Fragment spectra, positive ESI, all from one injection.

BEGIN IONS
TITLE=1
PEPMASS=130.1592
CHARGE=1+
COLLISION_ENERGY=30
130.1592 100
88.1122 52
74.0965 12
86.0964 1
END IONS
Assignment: Ion formula C8H20N+; adduct and structure open. Eluted at 679 s.

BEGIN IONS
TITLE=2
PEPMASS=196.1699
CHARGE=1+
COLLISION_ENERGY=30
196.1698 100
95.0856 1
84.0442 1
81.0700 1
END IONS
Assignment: Ion formula C12H22NO+; adduct and structure open. Eluted at 679 s.

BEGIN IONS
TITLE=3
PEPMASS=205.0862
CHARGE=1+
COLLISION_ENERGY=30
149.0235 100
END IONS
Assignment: Ion formula C12H13O3+; adduct and structure open. Eluted at 679 s.

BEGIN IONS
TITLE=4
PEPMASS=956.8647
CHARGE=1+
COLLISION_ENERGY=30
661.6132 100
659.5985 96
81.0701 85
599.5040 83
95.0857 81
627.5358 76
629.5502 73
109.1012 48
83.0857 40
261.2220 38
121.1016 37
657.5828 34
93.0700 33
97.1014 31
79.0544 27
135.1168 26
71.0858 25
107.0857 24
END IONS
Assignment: Level 3: TG 58:4 | C61H110O6 | [M+NH4]+. Eluted at 680 s.

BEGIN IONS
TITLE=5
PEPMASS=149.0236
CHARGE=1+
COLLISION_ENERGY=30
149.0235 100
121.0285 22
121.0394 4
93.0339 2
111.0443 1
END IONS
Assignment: Ion formula C8H5O3+; adduct and structure open. Eluted at 681 s.

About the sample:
Organism: Arabidopsis thaliana
Instrument: Thermo Q Exactive HF hybrid Orbitrap
Method: lipidomics, CSH C18, positive mode
Material: plant tissue
Study: Arabidopsis Nit1 knockout metabolomics
Repository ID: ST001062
